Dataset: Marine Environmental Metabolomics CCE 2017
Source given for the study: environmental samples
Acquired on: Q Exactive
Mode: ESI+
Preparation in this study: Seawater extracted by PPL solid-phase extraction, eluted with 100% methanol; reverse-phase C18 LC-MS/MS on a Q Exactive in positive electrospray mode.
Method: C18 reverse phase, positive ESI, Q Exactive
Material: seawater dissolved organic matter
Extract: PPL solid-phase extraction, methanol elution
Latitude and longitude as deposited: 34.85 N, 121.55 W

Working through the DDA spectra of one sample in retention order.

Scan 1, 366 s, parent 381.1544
381.153 ... 100 (C19H25O8+ precursor)
363.183 ... 42
363.141 ... 42
349.126 ... 33
345.171 ... 30
335.149 ... 29 (C18H23O6+ (loss of CH2O2))
331.119 ... 29 (C18H19O6+ (loss of CH6O2))
317.139 ... 42 (C18H21O5+ (loss of CH2O2 + H2O))
303.122 ... 47 (C17H19O5+ (loss of C2H6O3))
285.112 ... 32 (C17H17O4+ (loss of C2H8O4))
275.128 ... 32 (C16H19O4+)
257.117 ... 39 (C16H17O3+)
243.138 ... 31 (C16H19O2+)
243.102 ... 32 (C15H15O3+)
229.122 ... 33 (C15H17O2+)
215.107 ... 34 (C14H15O2+)
95.086 ... 36 (C7H11+)
93.070 ... 63 (C7H9+)
C19H25O8+; most likely C19H24O8 as [M+H]+. No structure assigned. Confidence 0.81.

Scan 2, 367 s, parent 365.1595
365.159 ... 100 (C19H25O7+ precursor)
347.187 ... 26
347.148 ... 42 (C19H23O6+ (loss of H2O))
333.137 ... 26
329.175 ... 24
329.137 ... 27 (C19H21O5+ (loss of 2 H2O))
319.154 ... 38 (C18H23O5+ (loss of CH2O2))
301.143 ... 42 (C18H21O4+ (loss of CH2O2 + H2O))
287.128 ... 37 (C17H19O4+ (loss of C2H6O3))
273.149 ... 26 (C17H21O3+ (loss of C2H4O4))
269.117 ... 25 (C17H17O3+ (loss of C2H8O4))
259.132 ... 28
255.137 ... 29 (C17H19O2+)
241.122 ... 28 (C16H17O2+)
227.107 ... 28 (C15H15O2+)
213.127 ... 29 (C15H17O+)
199.111 ... 27 (C14H15O+)
171.117 ... 27 (C13H15+)
Ion formula C19H25O7+; adduct and structure open. Confidence 1.00.

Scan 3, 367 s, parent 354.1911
354.192 ... 100 (C18H28NO6+ precursor)
322.165 ... 10 (C17H24NO5+ (loss of CH4O))
294.169 ... 82 (C16H24NO4+ (loss of C2H4O2))
262.144 ... 25 (C15H20NO3+ (loss of C3H8O3))
234.149 ... 17 (C14H20NO2+)
230.117 ... 9
205.122 ... 8 (C13H17O2+)
203.107 ... 14 (C13H15O2+)
202.122 ... 20 (C13H16NO+)
175.112 ... 15 (C12H15O+)
166.087 ... 12 (C9H12NO2+)
161.096 ... 9 (C11H13O+)
157.101 ... 8
140.071 ... 11 (C7H10NO2+)
119.086 ... 8 (C9H11+)
95.086 ... 30 (C7H11+)
88.039 ... 41 (C3H6NO2+)
80.050 ... 20 (C5H6N+)
Ion formula C18H28NO6+; adduct and structure open. Confidence 0.99.

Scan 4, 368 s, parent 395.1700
395.171 ... 100 (C20H27O8+ precursor)
377.159 ... 53 (C20H25O7+ (loss of H2O))
363.152 ... 32
359.149 ... 36 (C20H23O6+ (loss of 2 H2O))
349.166 ... 35 (C19H25O6+ (loss of CH2O2))
345.134 ... 26 (C19H21O6+ (loss of CH6O2))
335.150 ... 25 (C18H23O6+ (loss of C2H4O2))
331.153 ... 38
317.139 ... 50 (C18H21O5+ (loss of C2H6O3))
313.142 ... 29 (C19H21O4+ (loss of CH6O4))
299.128 ... 34 (C18H19O4+ (loss of C2H8O4))
271.133 ... 36 (C17H19O3+)
257.117 ... 33 (C16H17O3+)
243.138 ... 34 (C16H19O2+)
229.122 ... 30 (C15H17O2+)
215.107 ... 35 (C14H15O2+)
173.096 ... 25 (C12H13O+)
145.101 ... 24
C20H27O8+; most likely C20H26O8 as [M+H]+. No structure assigned. Confidence 0.95.

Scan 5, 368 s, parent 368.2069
368.208 ... 100 (C19H30NO6+ precursor)
333.170 ... 10 (C19H25O5+ (loss of H2O + NH3))
294.169 ... 97 (C16H24NO4+ (loss of C3H6O2))
262.144 ... 21 (C15H20NO3+)
234.149 ... 15 (C14H20NO2+)
230.117 ... 14
205.122 ... 14 (C13H17O2+)
203.107 ... 11 (C13H15O2+)
202.122 ... 24 (C13H16NO+)
175.112 ... 10 (C12H15O+)
166.086 ... 14 (C9H12NO2+)
161.096 ... 10 (C11H13O+)
157.101 ... 10
145.101 ... 9
140.071 ... 12 (C7H10NO2+)
102.055 ... 31 (C4H8NO2+)
95.086 ... 28 (C7H11+)
80.050 ... 21 (C5H6N+)
Ion formula C19H30NO6+; adduct and structure open. Likely class: Carboxylic acids and derivatives. Confidence 0.99.

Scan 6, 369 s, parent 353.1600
353.160 ... 100 (C18H25O7+ precursor)
335.149 ... 77 (C18H23O6+ (loss of H2O))
317.138 ... 51 (C18H21O5+ (loss of 2 H2O))
307.154 ... 48 (C17H23O5+ (loss of CH2O2))
303.122 ... 36 (C17H19O5+ (loss of CH6O2))
289.143 ... 73 (C17H21O4+ (loss of CH2O2 + H2O))
275.128 ... 82 (C16H19O4+ (loss of C2H6O3))
271.133 ... 38 (C17H19O3+ (loss of CH6O4))
261.111 ... 37 (C15H17O4+ (loss of C3H8O3))
257.117 ... 43 (C16H17O3+ (loss of C2H8O4))
247.133 ... 56 (C15H19O3+)
243.138 ... 46 (C16H19O2+)
233.118 ... 36 (C14H17O3+)
229.123 ... 60 (C15H17O2+)
215.107 ... 52 (C14H15O2+)
201.091 ... 50 (C13H13O2+)
187.112 ... 46 (C13H15O+)
173.096 ... 49 (C12H13O+)
C18H25O7+; most likely C18H24O7 as [M+H]+. No structure assigned. Confidence 0.94.

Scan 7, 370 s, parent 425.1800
407.218 ... 89
407.168 ... 61
375.144 ... 75 (C20H23O7+ (loss of CH6O2))
361.167 ... 59
347.150 ... 69 (C19H23O6+ (loss of C2H6O3))
343.154 ... 55 (C20H23O5+ (loss of CH6O4))
329.139 ... 100 (C19H21O5+ (loss of C2H8O4))
315.123 ... 60 (C18H19O5+)
301.143 ... 68 (C18H21O4+)
287.128 ... 81 (C17H19O4+)
273.112 ... 56 (C16H17O4+)
269.117 ... 56
243.101 ... 51 (C15H15O3+)
241.086 ... 50
227.107 ... 78 (C15H15O2+)
213.092 ... 55 (C14H13O2+)
203.107 ... 54 (C13H15O2+)
187.112 ... 53 (C13H15O+)
Ion formula C21H29O9+; adduct and structure open. Confidence 1.00.

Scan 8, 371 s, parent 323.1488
323.148 ... 100 (C17H23O6+ precursor)
305.175 ... 39
305.138 ... 63 (C17H21O5+ (loss of H2O))
287.131 ... 26
277.143 ... 38 (C16H21O4+ (loss of CH2O2))
263.127 ... 29
259.133 ... 41 (C16H19O3+ (loss of CH2O2 + H2O))
245.117 ... 48 (C15H17O3+ (loss of C2H6O3))
231.138 ... 36 (C15H19O2+ (loss of C2H4O4))
231.102 ... 28 (C14H15O3+ (loss of C3H8O3))
217.123 ... 38 (C14H17O2+)
203.107 ... 41 (C13H15O2+)
199.112 ... 25 (C14H15O+)
189.091 ... 34 (C12H13O2+)
175.111 ... 25 (C12H15O+)
171.117 ... 31 (C13H15+)
161.096 ... 29 (C11H13O+)
119.086 ... 26 (C9H11+)
Ion formula C17H23O6+; adduct and structure open. Confidence 1.00.

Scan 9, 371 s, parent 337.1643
337.164 ... 96 (C18H25O6+ precursor)
319.154 ... 100 (C18H23O5+ (loss of H2O))
301.143 ... 60 (C18H21O4+ (loss of 2 H2O))
291.159 ... 57 (C17H23O4+ (loss of CH2O2))
291.123 ... 40 (C16H19O5+ (loss of C2H6O))
273.148 ... 64 (C17H21O3+ (loss of CH2O2 + H2O))
259.133 ... 52 (C16H19O3+ (loss of C2H6O3))
245.154 ... 41 (C16H21O2+ (loss of C2H4O4))
241.123 ... 46 (C16H17O2+ (loss of C2H8O4))
231.137 ... 47
231.101 ... 43 (C14H15O3+)
217.123 ... 45 (C14H17O2+)
213.128 ... 39 (C15H17O+)
203.107 ... 46 (C13H15O2+)
189.091 ... 49 (C12H13O2+)
173.096 ... 44 (C12H13O+)
171.117 ... 46 (C13H15+)
157.101 ... 40
Ion formula C18H25O6+; adduct and structure open. Confidence 1.00.

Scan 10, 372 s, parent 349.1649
349.165 ... 100 (C19H25O6+ precursor)
331.154 ... 78 (C19H23O5+ (loss of H2O))
313.143 ... 32 (C19H21O4+ (loss of 2 H2O))
303.159 ... 50 (C18H23O4+ (loss of CH2O2))
303.123 ... 24 (C17H19O5+ (loss of C2H6O))
289.143 ... 23 (C17H21O4+ (loss of C2H4O2))
285.149 ... 54 (C18H21O3+ (loss of CH2O2 + H2O))
271.133 ... 38 (C17H19O3+ (loss of C2H6O3))
257.154 ... 36 (C17H21O2+ (loss of C2H4O4))
243.138 ... 39 (C16H19O2+)
243.101 ... 27
229.121 ... 30
215.106 ... 26 (C14H15O2+)
197.132 ... 25 (C15H17+)
197.096 ... 25 (C14H13O+)
183.117 ... 24 (C14H15+)
173.096 ... 26 (C12H13O+)
157.101 ... 30
Ion formula C19H25O6+; adduct and structure open. Confidence 1.00.

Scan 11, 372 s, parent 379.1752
379.176 ... 100 (C20H27O7+ precursor)
361.165 ... 63 (C20H25O6+ (loss of H2O))
343.155 ... 45 (C20H23O5+ (loss of 2 H2O))
333.170 ... 35 (C19H25O5+ (loss of CH2O2))
319.155 ... 36 (C18H23O5+ (loss of C2H4O2))
315.159 ... 63 (C19H23O4+ (loss of CH2O2 + H2O))
301.143 ... 50 (C18H21O4+ (loss of C2H6O3))
301.107 ... 31 (C17H17O5+ (loss of C3H10O2))
297.148 ... 35 (C19H21O3+ (loss of CH6O4))
287.129 ... 33 (C17H19O4+ (loss of C3H8O3))
283.133 ... 38 (C18H19O3+ (loss of C2H8O4))
273.147 ... 38
273.113 ... 30 (C16H17O4+)
255.138 ... 51 (C17H19O2+)
241.123 ... 41 (C16H17O2+)
227.107 ... 44 (C15H15O2+)
187.112 ... 31 (C13H15O+)
171.117 ... 31 (C13H15+)
C20H27O7+; most likely C20H26O7 as [M+H]+. No structure assigned. Confidence 0.95.

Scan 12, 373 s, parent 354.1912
354.192 ... 100 (C18H28NO6+ precursor)
322.166 ... 10 (C17H24NO5+ (loss of CH4O))
322.129 ... 15
294.169 ... 77 (C16H24NO4+ (loss of C2H4O2))
262.144 ... 22 (C15H20NO3+ (loss of C3H8O3))
262.108 ... 10
234.149 ... 17 (C14H20NO2+)
230.117 ... 12
205.123 ... 11 (C13H17O2+)
203.107 ... 17 (C13H15O2+)
202.123 ... 21 (C13H16NO+)
175.112 ... 15 (C12H15O+)
166.086 ... 11 (C9H12NO2+)
140.071 ... 11 (C7H10NO2+)
119.086 ... 10 (C9H11+)
95.086 ... 32 (C7H11+)
88.039 ... 41 (C3H6NO2+)
80.050 ... 21 (C5H6N+)
C18H28NO6+; most likely C18H27NO6 as [M+H]+. No structure assigned. Confidence 0.95.
Structure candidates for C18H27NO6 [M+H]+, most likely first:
  14% COC(=O)CC1C(C(C)=CC=CC(C)C(=O)OC)CNC1C(=O)OC (in silico)
  86% none of these

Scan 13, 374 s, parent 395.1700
395.170 ... 100 (C20H27O8+ precursor)
377.160 ... 58 (C20H25O7+ (loss of H2O))
363.149 ... 28
359.149 ... 41 (C20H23O6+ (loss of 2 H2O))
349.165 ... 26 (C19H25O6+ (loss of CH2O2))
331.154 ... 53 (C19H23O5+ (loss of CH2O2 + H2O))
317.139 ... 49 (C18H21O5+ (loss of C2H6O3))
313.143 ... 33 (C19H21O4+ (loss of CH6O4))
299.128 ... 35 (C18H19O4+ (loss of C2H8O4))
289.143 ... 32 (C17H21O4+)
285.148 ... 30 (C18H21O3+)
271.133 ... 43 (C17H19O3+)
257.118 ... 48 (C16H17O3+)
243.138 ... 40 (C16H19O2+)
229.123 ... 34 (C15H17O2+)
225.128 ... 34 (C16H17O+)
215.107 ... 30 (C14H15O2+)
211.112 ... 29 (C15H15O+)
C20H27O8+; most likely C20H26O8 as [M+H]+. No structure assigned. Confidence 0.96.

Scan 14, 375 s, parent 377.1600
377.159 ... 100 (C20H25O7+ precursor)
359.187 ... 18
359.148 ... 35 (C20H23O6+ (loss of H2O))
341.172 ... 15
341.142 ... 15
331.154 ... 25 (C19H23O5+ (loss of CH2O2))
317.140 ... 16
313.142 ... 25 (C19H21O4+ (loss of CH2O2 + H2O))
299.127 ... 22 (C18H19O4+ (loss of C2H6O3))
285.148 ... 17 (C18H21O3+ (loss of C2H4O4))
271.133 ... 21 (C17H19O3+)
257.117 ... 15 (C16H17O3+)
253.123 ... 19 (C17H17O2+)
225.128 ... 20 (C16H17O+)
211.113 ... 19 (C15H15O+)
197.133 ... 16 (C15H17+)
171.117 ... 15 (C13H15+)
157.101 ... 17
Ion formula C20H25O7+; adduct and structure open. Confidence 1.00.

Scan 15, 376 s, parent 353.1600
353.159 ... 100 (C18H25O7+ precursor)
335.149 ... 70 (C18H23O6+ (loss of H2O))
321.133 ... 44 (C17H21O6+ (loss of CH4O))
317.138 ... 41 (C18H21O5+ (loss of 2 H2O))
307.154 ... 50 (C17H23O5+ (loss of CH2O2))
303.123 ... 39 (C17H19O5+ (loss of CH6O2))
293.139 ... 41 (C16H21O5+ (loss of C2H4O2))
289.143 ... 70 (C17H21O4+ (loss of CH2O2 + H2O))
275.128 ... 58 (C16H19O4+ (loss of C2H6O3))
257.117 ... 45 (C16H17O3+ (loss of C2H8O4))
247.132 ... 41 (C15H19O3+)
243.138 ... 41 (C16H19O2+)
233.116 ... 44 (C14H17O3+)
229.123 ... 71 (C15H17O2+)
215.107 ... 54 (C14H15O2+)
201.127 ... 38 (C14H17O+)
187.112 ... 50 (C13H15O+)
173.096 ... 43 (C12H13O+)
C18H25O7+; most likely C18H24O7 as [M+H]+. No structure assigned. Confidence 0.94.

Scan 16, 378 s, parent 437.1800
419.166 ... 92
405.156 ... 95 (C21H25O8+ (loss of CH4O))
401.161 ... 71 (C22H25O7+ (loss of 2 H2O))
377.160 ... 69 (C20H25O7+ (loss of C2H4O2))
373.165 ... 79 (C21H25O6+ (loss of CH2O2 + H2O))
359.148 ... 91 (C20H23O6+ (loss of C2H6O3))
341.139 ... 100 (C20H21O5+ (loss of C2H8O4))
331.154 ... 76 (C19H23O5+)
327.160 ... 78 (C20H23O4+)
327.122 ... 85 (C19H19O5+)
313.143 ... 95 (C19H21O4+)
299.127 ... 82 (C18H19O4+)
281.117 ... 85
271.133 ... 84 (C17H19O3+)
267.138 ... 71 (C18H19O2+)
253.122 ... 73 (C17H17O2+)
173.096 ... 68 (C12H13O+)
119.086 ... 68 (C9H11+)
C22H29O9+; most likely C22H28O9 as [M+H]+. No structure assigned. Confidence 0.93.

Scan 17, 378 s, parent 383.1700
365.160 ... 95 (C19H25O7+ (loss of H2O))
347.149 ... 68 (C19H23O6+ (loss of 2 H2O))
337.165 ... 60 (C18H25O6+ (loss of CH2O2))
333.133 ... 74 (C18H21O6+ (loss of CH6O2))
319.154 ... 73 (C18H23O5+ (loss of CH2O2 + H2O))
305.139 ... 76 (C17H21O5+ (loss of C2H6O3))
301.143 ... 65 (C18H21O4+ (loss of CH6O4))
291.123 ... 68 (C16H19O5+ (loss of C3H8O3))
287.128 ... 79 (C17H19O4+ (loss of C2H8O4))
277.143 ... 60 (C16H21O4+)
273.112 ... 66 (C16H17O4+)
259.133 ... 77 (C16H19O3+)
245.117 ... 100 (C15H17O3+)
241.124 ... 60
227.107 ... 65
199.112 ... 55 (C14H15O+)
189.091 ... 56 (C12H13O2+)
173.096 ... 51 (C12H13O+)
C19H27O8+; most likely C19H26O8 as [M+H]+. No structure assigned. Confidence 0.95.

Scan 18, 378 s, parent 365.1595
365.158 ... 100 (C19H25O7+ precursor)
347.187 ... 31
347.149 ... 38 (C19H23O6+ (loss of H2O))
333.135 ... 22
329.174 ... 20
329.138 ... 26 (C19H21O5+ (loss of 2 H2O))
319.154 ... 35 (C18H23O5+ (loss of CH2O2))
301.179 ... 26
301.143 ... 39 (C18H21O4+ (loss of CH2O2 + H2O))
287.128 ... 36 (C17H19O4+ (loss of C2H6O3))
273.149 ... 21 (C17H21O3+ (loss of C2H4O4))
269.117 ... 23 (C17H17O3+ (loss of C2H8O4))
259.133 ... 25 (C16H19O3+)
241.122 ... 34 (C16H17O2+)
227.107 ... 20 (C15H15O2+)
213.127 ... 21 (C15H17O+)
199.112 ... 22 (C14H15O+)
171.117 ... 23 (C13H15+)
Ion formula C19H25O7+; adduct and structure open. Confidence 1.00.

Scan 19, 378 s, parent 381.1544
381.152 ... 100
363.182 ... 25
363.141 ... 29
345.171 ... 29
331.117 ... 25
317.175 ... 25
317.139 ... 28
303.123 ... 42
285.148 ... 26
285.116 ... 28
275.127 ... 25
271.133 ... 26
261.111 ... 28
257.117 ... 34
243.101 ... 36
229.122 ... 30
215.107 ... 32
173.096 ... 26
Not annotated.

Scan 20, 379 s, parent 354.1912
354.192 ... 100 (C18H28NO6+ precursor)
322.166 ... 11 (C17H24NO5+ (loss of CH4O))
319.154 ... 9 (C18H23O5+ (loss of H2O + NH3))
294.169 ... 76 (C16H24NO4+ (loss of C2H4O2))
262.144 ... 22 (C15H20NO3+ (loss of C3H8O3))
234.149 ... 17 (C14H20NO2+)
230.117 ... 9
205.122 ... 10 (C13H17O2+)
203.107 ... 15 (C13H15O2+)
202.122 ... 23 (C13H16NO+)
175.112 ... 12 (C12H15O+)
166.087 ... 12 (C9H12NO2+)
161.096 ... 9 (C11H13O+)
155.107 ... 9 (C9H15O2+)
140.071 ... 12 (C7H10NO2+)
95.086 ... 30 (C7H11+)
88.039 ... 37 (C3H6NO2+)
80.050 ... 19 (C5H6N+)
Ion formula C18H28NO6+; adduct and structure open. Confidence 0.99.

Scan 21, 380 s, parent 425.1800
407.167 ... 59
389.162 ... 71
361.165 ... 92 (C20H25O6+ (loss of CH2O2 + H2O))
357.134 ... 66 (C20H21O6+ (loss of CH8O3))
347.150 ... 100 (C19H23O6+ (loss of C2H6O3))
329.138 ... 74 (C19H21O5+ (loss of C2H8O4))
315.157 ... 57
315.123 ... 56 (C18H19O5+)
301.142 ... 74 (C18H21O4+)
287.128 ... 91 (C17H19O4+)
283.133 ... 55 (C18H19O3+)
269.118 ... 90
241.122 ... 62 (C16H17O2+)
231.102 ... 54 (C14H15O3+)
229.122 ... 56 (C15H17O2+)
227.108 ... 54 (C15H15O2+)
215.106 ... 54 (C14H15O2+)
109.065 ... 56 (C7H9O+)
C21H29O9+; most likely C21H28O9 as [M+H]+. No structure assigned. Confidence 0.90.

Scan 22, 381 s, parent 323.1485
323.148 ... 100 (C17H23O6+ precursor)
305.174 ... 25
305.138 ... 58 (C17H21O5+ (loss of H2O))
291.125 ... 23
277.144 ... 38 (C16H21O4+ (loss of CH2O2))
259.169 ... 26
259.133 ... 42 (C16H19O3+ (loss of CH2O2 + H2O))
245.117 ... 39 (C15H17O3+ (loss of C2H6O3))
231.137 ... 27 (C15H19O2+ (loss of C2H4O4))
217.123 ... 40 (C14H17O2+)
203.107 ... 32 (C13H15O2+)
199.112 ... 23 (C14H15O+)
173.133 ... 23 (C13H17+)
173.096 ... 23 (C12H13O+)
171.116 ... 24 (C13H15+)
159.117 ... 24 (C12H15+)
157.102 ... 30
145.101 ... 25
Ion formula C17H23O6+; adduct and structure open. Confidence 1.00.

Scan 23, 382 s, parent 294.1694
294.170 ... 14 (C16H24NO4+ precursor)
245.118 ... 2
234.149 ... 4
217.123 ... 3
207.138 ... 38 (C13H19O2+ (loss of C3H5NO2))
205.123 ... 3
185.096 ... 5 (C13H13O+)
175.112 ... 20 (C12H15O+)
174.128 ... 5 (C12H16N+)
157.101 ... 6
147.117 ... 18 (C11H15+)
145.102 ... 2
133.101 ... 39 (C10H13+)
121.101 ... 2
119.086 ... 3
105.070 ... 4
95.086 ... 4 (C7H11+)
88.039 ... 100 (C3H6NO2+)
Ion formula C16H24NO4+; adduct and structure open. Likely class: Carboxylic acids and derivatives. Confidence 0.95.

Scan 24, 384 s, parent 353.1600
353.159 ... 100 (C18H25O7+ precursor)
335.148 ... 76 (C18H23O6+ (loss of H2O))
321.134 ... 44 (C17H21O6+ (loss of CH4O))
317.138 ... 48 (C18H21O5+ (loss of 2 H2O))
307.153 ... 50 (C17H23O5+ (loss of CH2O2))
303.122 ... 45 (C17H19O5+ (loss of CH6O2))
293.139 ... 49 (C16H21O5+ (loss of C2H4O2))
289.143 ... 55 (C17H21O4+ (loss of CH2O2 + H2O))
275.128 ... 96 (C16H19O4+ (loss of C2H6O3))
257.117 ... 59 (C16H17O3+ (loss of C2H8O4))
247.132 ... 58 (C15H19O3+)
233.117 ... 44 (C14H17O3+)
229.123 ... 65 (C15H17O2+)
215.107 ... 55 (C14H15O2+)
201.127 ... 40 (C14H17O+)
191.107 ... 40 (C12H15O2+)
187.112 ... 58 (C13H15O+)
173.097 ... 53 (C12H13O+)
C18H25O7+; most likely C18H24O7 as [M+H]+. No structure assigned. Confidence 0.94.

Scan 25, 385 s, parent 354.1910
354.192 ... 100 (C18H28NO6+ precursor)
337.165 ... 10 (C18H25O6+ (loss of NH3))
322.166 ... 9 (C17H24NO5+ (loss of CH4O))
319.154 ... 9 (C18H23O5+ (loss of H2O + NH3))
294.169 ... 76 (C16H24NO4+ (loss of C2H4O2))
262.144 ... 25 (C15H20NO3+ (loss of C3H8O3))
234.149 ... 17 (C14H20NO2+)
207.138 ... 10 (C13H19O2+)
205.122 ... 10 (C13H17O2+)
203.107 ... 15 (C13H15O2+)
202.122 ... 24 (C13H16NO+)
175.112 ... 16 (C12H15O+)
166.087 ... 12 (C9H12NO2+)
161.096 ... 9 (C11H13O+)
140.071 ... 12 (C7H10NO2+)
95.086 ... 29 (C7H11+)
88.039 ... 43 (C3H6NO2+)
80.050 ... 22 (C5H6N+)
Ion formula C18H28NO6+; adduct and structure open. Confidence 0.99.

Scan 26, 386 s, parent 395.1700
395.170 ... 100 (C20H27O8+ precursor)
377.160 ... 41 (C20H25O7+ (loss of H2O))
363.145 ... 30
345.133 ... 27 (C19H21O6+ (loss of CH6O2))
331.153 ... 40 (C19H23O5+ (loss of CH2O2 + H2O))
317.138 ... 43 (C18H21O5+ (loss of C2H6O3))
313.143 ... 30 (C19H21O4+ (loss of CH6O4))
299.128 ... 39 (C18H19O4+ (loss of C2H8O4))
289.143 ... 25 (C17H21O4+)
285.146 ... 25
275.128 ... 26 (C16H19O4+)
271.133 ... 36 (C17H19O3+)
257.117 ... 40 (C16H17O3+)
243.101 ... 28 (C15H15O3+)
229.122 ... 36 (C15H17O2+)
215.107 ... 29 (C14H15O2+)
211.113 ... 25 (C15H15O+)
173.096 ... 27 (C12H13O+)
C20H27O8+; most likely C20H26O8 as [M+H]+. No structure assigned. Confidence 0.96.

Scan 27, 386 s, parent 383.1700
365.159 ... 65 (C19H25O7+ (loss of H2O))
347.149 ... 74 (C19H23O6+ (loss of 2 H2O))
337.165 ... 54 (C18H25O6+ (loss of CH2O2))
333.133 ... 54 (C18H21O6+ (loss of CH6O2))
319.153 ... 65 (C18H23O5+ (loss of CH2O2 + H2O))
305.138 ... 100 (C17H21O5+ (loss of C2H6O3))
287.128 ... 99 (C17H19O4+ (loss of C2H8O4))
273.112 ... 54 (C16H17O4+)
259.132 ... 91 (C16H19O3+)
245.117 ... 98 (C15H17O3+)
231.102 ... 64 (C14H15O3+)
227.108 ... 69
217.123 ... 63 (C14H17O2+)
203.107 ... 64 (C13H15O2+)
189.091 ... 54 (C12H13O2+)
173.096 ... 54 (C12H13O+)
159.081 ... 54 (C11H11O+)
119.086 ... 58 (C9H11+)
C19H27O8+; most likely C19H26O8 as [M+H]+. No structure assigned. Confidence 0.96.

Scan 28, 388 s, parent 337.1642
337.166 ... 100 (C18H25O6+ precursor)
319.154 ... 52 (C18H23O5+ (loss of H2O))
301.144 ... 35 (C18H21O4+ (loss of 2 H2O))
291.158 ... 31 (C17H23O4+ (loss of CH2O2))
273.148 ... 47 (C17H21O3+ (loss of CH2O2 + H2O))
259.133 ... 40 (C16H19O3+ (loss of C2H6O3))
245.154 ... 33 (C16H21O2+ (loss of C2H4O4))
231.137 ... 36 (C15H19O2+)
231.101 ... 28 (C14H15O3+)
217.122 ... 29 (C14H17O2+)
217.086 ... 28 (C13H13O3+)
203.107 ... 25 (C13H15O2+)
199.112 ... 26 (C14H15O+)
189.091 ... 23 (C12H13O2+)
171.117 ... 31 (C13H15+)
159.116 ... 24 (C12H15+)
157.101 ... 29
145.101 ... 24
Ion formula C18H25O6+; adduct and structure open. Confidence 1.00.

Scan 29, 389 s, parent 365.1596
365.158 ... 100 (C19H25O7+ precursor)
347.186 ... 37
347.149 ... 50 (C19H23O6+ (loss of H2O))
333.135 ... 33
329.171 ... 28
329.141 ... 30
319.154 ... 47 (C18H23O5+ (loss of CH2O2))
305.139 ... 35 (C17H21O5+ (loss of C2H4O2))
301.179 ... 28
301.143 ... 43 (C18H21O4+ (loss of CH2O2 + H2O))
287.128 ... 44 (C17H19O4+ (loss of C2H6O3))
269.117 ... 31 (C17H17O3+ (loss of C2H8O4))
259.133 ... 36 (C16H19O3+)
245.117 ... 29 (C15H17O3+)
241.123 ... 45 (C16H17O2+)
199.112 ... 30 (C14H15O+)
171.116 ... 29 (C13H15+)
145.101 ... 28
Ion formula C19H25O7+; adduct and structure open. Confidence 1.00.
